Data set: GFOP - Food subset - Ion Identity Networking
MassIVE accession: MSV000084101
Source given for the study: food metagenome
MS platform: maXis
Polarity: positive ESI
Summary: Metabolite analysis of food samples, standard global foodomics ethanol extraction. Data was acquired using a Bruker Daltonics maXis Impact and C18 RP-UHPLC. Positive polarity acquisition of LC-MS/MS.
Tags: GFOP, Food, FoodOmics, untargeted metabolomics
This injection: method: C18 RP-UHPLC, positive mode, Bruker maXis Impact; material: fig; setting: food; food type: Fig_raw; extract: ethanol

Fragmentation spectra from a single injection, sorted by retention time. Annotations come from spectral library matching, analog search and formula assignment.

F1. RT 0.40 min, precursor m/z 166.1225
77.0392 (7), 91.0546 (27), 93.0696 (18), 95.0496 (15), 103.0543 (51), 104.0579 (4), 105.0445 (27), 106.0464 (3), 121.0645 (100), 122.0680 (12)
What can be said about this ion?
The ion is C10H16NO+. Confidence 1.00.
Peak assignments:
  121.0645 C8H9O+
  103.0543 C8H7+
  95.0496 C6H7O+
  93.0696 C7H9+
  91.0546 C7H7+
  77.0392 C6H5+

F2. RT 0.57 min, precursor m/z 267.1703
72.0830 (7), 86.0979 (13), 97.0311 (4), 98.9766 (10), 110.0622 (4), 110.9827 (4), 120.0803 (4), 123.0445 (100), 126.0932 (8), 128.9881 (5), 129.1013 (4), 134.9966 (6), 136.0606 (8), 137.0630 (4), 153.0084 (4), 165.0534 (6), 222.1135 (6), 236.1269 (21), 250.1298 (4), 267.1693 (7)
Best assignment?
The ion is C14H23N2O3+. Confidence 0.91.
Ranked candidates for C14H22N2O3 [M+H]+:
  CNCCCCNC(=O)CCc1ccc(O)c(O)c1 (in silico) 8%
  N-(5-aminopentyl)-3-(3,4-dihydroxyphenyl)propanamide, NCCCCCNC(=O)CCc1ccc(O)c(O)c1 4%
  other 88%
Peak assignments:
  267.1693 C14H23N2O3+ precursor
  236.1269 C13H18NO3+
  129.1013 C6H13N2O+
  123.0445 C7H7O2+
  120.0803 C8H10N+

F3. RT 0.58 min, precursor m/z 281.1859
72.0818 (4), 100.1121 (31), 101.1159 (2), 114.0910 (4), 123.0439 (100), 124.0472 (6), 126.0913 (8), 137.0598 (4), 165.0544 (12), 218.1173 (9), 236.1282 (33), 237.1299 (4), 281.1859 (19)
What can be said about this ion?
C15H25N2O3+; most likely C15H24N2O3 as [M+H]+. No structure assigned. Class: Phenols. Confidence 0.96.
Peak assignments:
  281.1859 C15H25N2O3+ precursor
  236.1282 C13H18NO3+
  218.1173 C13H16NO2+
  165.0544 C9H9O3+
  137.0598 C8H9O2+
  126.0913 C7H12NO+
  123.0439 C7H7O2+
  114.0910 C6H12NO+
  100.1121 C6H14N+

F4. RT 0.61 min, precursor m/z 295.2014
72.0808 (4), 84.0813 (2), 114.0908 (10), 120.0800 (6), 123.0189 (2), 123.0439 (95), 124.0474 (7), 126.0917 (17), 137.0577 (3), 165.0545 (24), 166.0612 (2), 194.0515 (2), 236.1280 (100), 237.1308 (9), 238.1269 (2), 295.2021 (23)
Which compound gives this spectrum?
The ion is C16H27N2O3+. Confidence 0.93.
Ranked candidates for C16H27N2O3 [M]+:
  C[N+](C)(C)CCCCNC(=O)CCc1ccc(O)c(O)c1 (in silico) 12%
  other 88%
Peak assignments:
  295.2021 C16H27N2O3+ precursor
  236.1280 C13H18NO3+
  165.0545 C9H9O3+
  126.0917 C7H12NO+
  123.0439 C7H7O2+
  120.0800 C8H10N+
  114.0908 C6H12NO+

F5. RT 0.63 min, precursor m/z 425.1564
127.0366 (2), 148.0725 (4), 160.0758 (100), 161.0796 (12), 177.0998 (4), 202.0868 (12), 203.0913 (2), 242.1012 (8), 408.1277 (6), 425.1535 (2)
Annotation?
C19H25N2O9+; most likely C19H24N2O9 as [M+H]+. No structure assigned. Confidence 0.95.
Peak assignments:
  425.1535 C19H25N2O9+ precursor
  408.1277 C19H22NO9+
  242.1012 C11H16NO5+
  202.0868 C12H12NO2+
  160.0758 C10H10NO+

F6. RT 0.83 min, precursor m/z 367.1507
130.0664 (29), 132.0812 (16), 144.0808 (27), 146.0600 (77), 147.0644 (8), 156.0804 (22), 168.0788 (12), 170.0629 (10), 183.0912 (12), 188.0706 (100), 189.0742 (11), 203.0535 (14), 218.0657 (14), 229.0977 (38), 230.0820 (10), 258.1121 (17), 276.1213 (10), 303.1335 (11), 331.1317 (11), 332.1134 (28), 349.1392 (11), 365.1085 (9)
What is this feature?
C17H22N2O7, [M+H]+: 1-beta-D-Glucopyranosyl-L-tryptophan or an isomer (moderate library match). NC(Cc1cn(C2OC(CO)C(O)C(O)C2O)c2ccccc12)C(=O)O.
Peak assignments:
  332.1134 C17H18NO6+
  303.1335 C16H19N2O4+
  258.1121 C15H16NO3+
  230.0820 C13H12NO3+
  229.0977 C13H13N2O2+
  218.0657 C8H12NO6+
  188.0706 C11H10NO2+
  183.0912 C12H11N2+
  168.0788 C9H12O3+•
  156.0804 C11H10N+
  146.0600 C9H8NO+
  144.0808 C10H10N+
  132.0812 C9H10N+

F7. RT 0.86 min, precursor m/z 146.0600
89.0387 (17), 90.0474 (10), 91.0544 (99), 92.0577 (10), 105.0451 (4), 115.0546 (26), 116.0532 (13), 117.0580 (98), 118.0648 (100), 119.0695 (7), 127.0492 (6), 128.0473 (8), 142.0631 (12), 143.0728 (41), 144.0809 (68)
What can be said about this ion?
The ion is C9H8NO+. Class: Indoles and derivatives. Possibly formed in the source. Confidence 1.00.
Peak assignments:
  118.0648 C8H8N+
  117.0580 C8H7N+•
  91.0544 C7H7+
  89.0387 C7H5+

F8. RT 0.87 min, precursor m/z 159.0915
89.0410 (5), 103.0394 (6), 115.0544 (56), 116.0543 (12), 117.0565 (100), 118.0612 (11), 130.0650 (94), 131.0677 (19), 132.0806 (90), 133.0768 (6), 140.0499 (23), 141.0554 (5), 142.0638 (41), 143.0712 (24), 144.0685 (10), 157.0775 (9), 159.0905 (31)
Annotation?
C10H11N2+; most likely C10H10N2 as [M+H]+. No structure assigned. Class: Indoles and derivatives. Confidence 0.94.
Ranked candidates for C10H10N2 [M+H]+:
  1,2,3,4-tetrahydropyrrolo[2,3-b]indole, c1ccc2c3c([nH]c2c1)NCC3 39%
  3-(aziridin-2-yl)-1H-indole, c1ccc2c(C3CN3)c[nH]c2c1 10%
  2-(1H-indol-3-yl)ethanimine, N=CCc1c[nH]c2ccccc12 6%
  other 45%
Peak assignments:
  159.0905 C10H11N2+ precursor
  133.0768 C8H9N2+
  132.0806 C9H10N+
  130.0650 C9H8N+
  117.0565 C8H7N+•
  115.0544 C9H7+

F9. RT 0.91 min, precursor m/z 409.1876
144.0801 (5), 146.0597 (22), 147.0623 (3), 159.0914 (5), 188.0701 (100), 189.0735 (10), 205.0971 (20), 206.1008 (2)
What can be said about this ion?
The ion is C22H25N4O4+. Confidence 0.99.
Ranked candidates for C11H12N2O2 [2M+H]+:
  Tryptophan, NC(Cc1c[nH]c2ccccc12)C(=O)O 30%
  other 70%
Peak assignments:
  205.0971 C11H13N2O2+
  188.0701 C11H10NO2+
  159.0914 C10H11N2+
  146.0597 C9H8NO+
  144.0801 C10H10N+

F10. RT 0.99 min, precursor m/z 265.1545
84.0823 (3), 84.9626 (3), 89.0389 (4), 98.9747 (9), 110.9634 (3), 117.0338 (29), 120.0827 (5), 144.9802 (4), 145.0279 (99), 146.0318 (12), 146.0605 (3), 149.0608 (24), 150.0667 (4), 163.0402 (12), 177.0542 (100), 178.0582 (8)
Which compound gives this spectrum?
Feruloylputrescine, COc1cc(C=CC(=O)NCCCCN)ccc1O or a close isomer (C14H20N2O3, [M+H]+). Class: Cinnamic acids and derivatives. Confidence 0.97.
Ranked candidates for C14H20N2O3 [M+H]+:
  Feruloylputrescine, COc1cc(C=CC(=O)NCCCCN)ccc1O 48%
  other 52%
Peak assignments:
  177.0542 C10H9O3+
  145.0279 C9H5O2+
  117.0338 C8H5O+
  89.0389 C7H5+

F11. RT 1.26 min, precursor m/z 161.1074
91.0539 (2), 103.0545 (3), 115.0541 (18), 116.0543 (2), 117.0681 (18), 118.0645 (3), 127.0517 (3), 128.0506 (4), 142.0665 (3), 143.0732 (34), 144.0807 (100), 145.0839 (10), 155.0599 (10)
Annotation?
The ion is C10H13N2+. Class: Indoles and derivatives. Confidence 1.00.
Peak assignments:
  144.0807 C10H10N+
  143.0732 C10H9N+•
  115.0541 C9H7+

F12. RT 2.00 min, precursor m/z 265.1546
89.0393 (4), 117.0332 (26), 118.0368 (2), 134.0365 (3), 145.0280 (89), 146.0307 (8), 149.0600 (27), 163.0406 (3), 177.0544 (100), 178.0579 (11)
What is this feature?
[M+H]+, C14H20N2O3, C(=O)(C=Cc1ccc(O)c(OC)c1)NCCCCN, Feruloylputrescine [level 2].
Peak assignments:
  177.0544 C10H9O3+ feruloyl acylium
  149.0600 C9H9O2+
  145.0280 C9H5O2+
  117.0332 C8H5O+
  89.0393 C7H5+

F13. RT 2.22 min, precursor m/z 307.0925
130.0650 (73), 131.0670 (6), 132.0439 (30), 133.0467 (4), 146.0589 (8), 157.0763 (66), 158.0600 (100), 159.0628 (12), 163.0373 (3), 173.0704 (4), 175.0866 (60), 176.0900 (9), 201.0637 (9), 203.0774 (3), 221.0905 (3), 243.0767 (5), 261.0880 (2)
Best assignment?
C14H15N2O6+; most likely C14H14N2O6 as [M+H]+. No structure assigned. Confidence 0.96.
Peak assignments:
  243.0767 C13H11N2O3+
  175.0866 C10H11N2O+
  158.0600 C10H8NO+
  157.0763 C10H9N2+
  146.0589 C9H8NO+
  132.0439 C8H6NO+
  130.0650 C9H8N+

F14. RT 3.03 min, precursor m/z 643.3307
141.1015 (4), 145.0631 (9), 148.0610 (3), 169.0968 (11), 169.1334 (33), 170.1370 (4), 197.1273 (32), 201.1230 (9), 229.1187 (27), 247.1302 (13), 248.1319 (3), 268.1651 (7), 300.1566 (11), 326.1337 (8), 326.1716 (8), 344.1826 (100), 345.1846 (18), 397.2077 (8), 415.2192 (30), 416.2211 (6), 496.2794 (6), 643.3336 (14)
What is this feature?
C28H47N6O11+; most likely C28H46N6O11 as [M+H]+. No structure assigned. Class: Polypeptides. Confidence 0.98.
Peak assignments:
  643.3336 C28H47N6O11+ precursor
  415.2192 C18H31N4O7+
  326.1716 C15H24N3O5+
  326.1337 C14H20N3O6+
  268.1651 C13H22N3O3+
  247.1302 C11H15N6O+
  201.1230 C9H17N2O3+
  169.1334 C9H17N2O+
  169.0968 C8H13N2O2+
  141.1015 C7H13N2O+

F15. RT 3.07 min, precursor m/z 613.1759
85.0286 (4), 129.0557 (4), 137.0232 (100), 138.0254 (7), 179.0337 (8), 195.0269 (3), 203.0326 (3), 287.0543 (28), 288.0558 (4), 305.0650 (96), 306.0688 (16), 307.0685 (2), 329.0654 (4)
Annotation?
The ion is C27H33O16+. Confidence 1.00.
Peak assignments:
  305.0650 C15H13O7+
  287.0543 C15H11O6+
  179.0337 C9H7O4+
  137.0232 C7H5O3+

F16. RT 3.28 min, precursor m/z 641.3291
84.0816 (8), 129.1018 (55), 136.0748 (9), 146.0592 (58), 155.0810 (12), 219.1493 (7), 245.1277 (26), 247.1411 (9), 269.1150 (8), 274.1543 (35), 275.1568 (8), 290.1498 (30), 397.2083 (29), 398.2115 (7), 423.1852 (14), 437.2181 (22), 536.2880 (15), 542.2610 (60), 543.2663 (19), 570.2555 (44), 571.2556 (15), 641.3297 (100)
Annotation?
C32H45N6O8+; most likely C32H44N6O8 as [M+H]+. No structure assigned. Confidence 0.90.
Peak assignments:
  641.3297 C32H45N6O8+ precursor
  570.2555 C28H36N5O8+
  542.2610 C27H36N5O7+
  423.1852 C19H27N4O7+
  397.2083 C18H29N4O6+
  290.1498 C15H20N3O3+
  274.1543 C15H20N3O2+
  269.1150 C13H13N6O+
  245.1277 C14H17N2O2+
  219.1493 C13H19N2O+
  155.0810 C7H11N2O2+
  146.0592 C9H8NO+
  136.0748 C8H10NO+
  129.1018 C6H13N2O+
  84.0816 C5H10N+

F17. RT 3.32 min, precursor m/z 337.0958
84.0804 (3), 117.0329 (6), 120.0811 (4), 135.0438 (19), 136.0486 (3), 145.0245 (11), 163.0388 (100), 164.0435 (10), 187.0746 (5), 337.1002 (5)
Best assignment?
No annotation.

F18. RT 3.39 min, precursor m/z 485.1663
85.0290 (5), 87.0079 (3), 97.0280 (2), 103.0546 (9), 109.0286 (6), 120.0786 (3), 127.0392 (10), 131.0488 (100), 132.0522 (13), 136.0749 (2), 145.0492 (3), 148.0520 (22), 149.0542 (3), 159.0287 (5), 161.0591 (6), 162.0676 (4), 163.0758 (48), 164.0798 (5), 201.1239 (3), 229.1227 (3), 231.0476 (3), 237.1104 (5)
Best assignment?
The ion is C22H29O12+. Confidence 1.00.
Peak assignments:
  163.0758 C10H11O2+
  161.0591 C10H9O2+
  159.0287 C6H7O5+
  148.0520 C9H8O2+•
  131.0488 C9H7O+
  127.0392 C6H7O3+
  109.0286 C6H5O2+
  103.0546 C8H7+
  85.0290 C4H5O2+

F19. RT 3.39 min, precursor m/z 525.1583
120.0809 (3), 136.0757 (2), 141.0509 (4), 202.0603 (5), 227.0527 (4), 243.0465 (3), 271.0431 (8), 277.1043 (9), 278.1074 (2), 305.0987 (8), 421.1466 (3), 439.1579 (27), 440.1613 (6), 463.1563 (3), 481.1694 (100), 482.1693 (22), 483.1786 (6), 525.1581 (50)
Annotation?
C22H30NaO13+; most likely C22H30O13 as [M+Na]+. No structure assigned. Confidence 0.94.
Ranked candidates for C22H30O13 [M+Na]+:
  COc1cc(C=CCO)ccc1OC(CO)COC1OC(COC(=O)CC(=O)O)C(O)C(O)C1O (in silico) 10%
  other 90%
Peak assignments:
  525.1581 C22H30NaO13+ precursor
  481.1694 C21H30NaO11+
  439.1579 C19H28NaO10+
  305.0987 C14H18NaO6+
  277.1043 C13H18NaO5+
  271.0431 C9H12NaO8+
  227.0527 C8H12NaO6+

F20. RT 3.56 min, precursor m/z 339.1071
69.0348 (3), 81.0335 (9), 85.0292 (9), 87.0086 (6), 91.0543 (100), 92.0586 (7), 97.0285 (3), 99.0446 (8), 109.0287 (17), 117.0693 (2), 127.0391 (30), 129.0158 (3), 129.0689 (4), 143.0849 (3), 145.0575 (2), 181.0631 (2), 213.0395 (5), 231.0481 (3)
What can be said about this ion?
The ion is C16H19O8+. Confidence 1.00.
Ranked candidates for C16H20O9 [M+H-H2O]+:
  O=C(O)CC(=O)OCC1OC(OCc2ccccc2)C(O)C(O)C1O 30%
  other 70%
Peak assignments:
  213.0395 C9H9O6+
  127.0391 C6H7O3+
  109.0287 C6H5O2+
  99.0446 C5H7O2+
  91.0543 C7H7+
  85.0292 C4H5O2+
  81.0335 C5H5O+

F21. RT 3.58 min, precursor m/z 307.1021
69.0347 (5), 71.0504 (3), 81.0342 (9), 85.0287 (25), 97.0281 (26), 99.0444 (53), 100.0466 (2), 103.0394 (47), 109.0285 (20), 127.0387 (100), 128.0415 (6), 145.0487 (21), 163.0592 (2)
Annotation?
The ion is C12H19O9+. Confidence 1.00.
Ranked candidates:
  CC(O)(CC(=O)O)CC(=O)OCC1OC(O)C(O)C(O)C1O as [M+H-H2O]+ 30%
  OCC1=CC(O)C(O)C(OC2C(CO)OC(O)C(O)C2O)O1 as [M+H-H2O]+ 4%
  CC(=O)OCC1OC(OC2COC(=O)C2)C(O)C(O)C1O as [M+H]+ (in silico) 4%
  other 62%
Peak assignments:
  145.0487 C6H9O4+
  127.0387 C6H7O3+
  109.0285 C6H5O2+
  103.0394 C4H7O3+
  99.0444 C5H7O2+
  97.0281 C5H5O2+
  85.0287 C4H5O2+
  81.0342 C5H5O+

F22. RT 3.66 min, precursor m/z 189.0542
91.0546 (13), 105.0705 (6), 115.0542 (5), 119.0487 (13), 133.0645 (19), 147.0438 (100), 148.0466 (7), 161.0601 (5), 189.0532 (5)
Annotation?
The ion is C11H9O3+. Confidence 1.00.
Peak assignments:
  189.0532 C11H9O3+ precursor
  161.0601 C10H9O2+
  147.0438 C9H7O2+
  133.0645 C9H9O+
  119.0487 C8H7O+
  115.0542 C9H7+
  105.0705 C8H9+
  91.0546 C7H7+

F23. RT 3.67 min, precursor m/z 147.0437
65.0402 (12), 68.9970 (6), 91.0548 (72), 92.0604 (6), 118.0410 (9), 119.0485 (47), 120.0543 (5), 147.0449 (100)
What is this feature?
The ion is C9H7O2+. Confidence 1.00.
Peak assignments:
  147.0449 C9H7O2+ precursor
  119.0485 C8H7O+
  118.0410 C8H6O+•
  91.0548 C7H7+
  68.9970 C3HO2+

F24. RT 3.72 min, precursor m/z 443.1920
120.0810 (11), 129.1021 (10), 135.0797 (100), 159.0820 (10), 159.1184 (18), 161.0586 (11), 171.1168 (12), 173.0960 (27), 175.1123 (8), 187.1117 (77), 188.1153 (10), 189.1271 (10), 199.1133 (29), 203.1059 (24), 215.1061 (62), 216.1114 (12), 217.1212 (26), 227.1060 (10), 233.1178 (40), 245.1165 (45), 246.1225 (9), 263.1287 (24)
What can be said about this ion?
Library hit: CC(C=CC1(O)C(C)=CC(=O)CC1(C)COC1OC(CO)C(O)C(O)C1O)=CC(=O)O; C21H30O10; [M+H]+. Regioisomers cannot be ruled out by MS2.
Peak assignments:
  263.1287 C15H19O4+
  245.1165 C15H17O3+
  233.1178 C14H17O3+
  227.1060 C15H15O2+
  217.1212 C14H17O2+
  215.1061 C14H15O2+
  203.1059 C13H15O2+
  189.1271 C13H17O+
  187.1117 C13H15O+
  175.1123 C12H15O+
  173.0960 C12H13O+
  171.1168 C13H15+
  135.0797 C9H11O+

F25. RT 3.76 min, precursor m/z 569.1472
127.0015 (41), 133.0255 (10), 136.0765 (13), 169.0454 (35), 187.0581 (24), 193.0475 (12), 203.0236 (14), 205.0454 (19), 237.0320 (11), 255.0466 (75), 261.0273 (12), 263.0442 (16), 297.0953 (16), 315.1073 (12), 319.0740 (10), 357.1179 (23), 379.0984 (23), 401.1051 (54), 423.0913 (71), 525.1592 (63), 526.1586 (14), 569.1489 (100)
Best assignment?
C23H30NaO15+; most likely C23H30O15 as [M+Na]+. No structure assigned. Confidence 0.95.
Peak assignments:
  569.1489 C23H30NaO15+ precursor
  525.1592 C22H30NaO13+
  401.1051 C15H22NaO11+
  379.0984 C16H20NaO9+
  357.1179 C16H21O9+
  315.1073 C14H19O8+
  255.0466 C9H12NaO7+
  193.0475 C8H10NaO4+
  187.0581 C6H12NaO5+
  133.0255 C6H6NaO2+
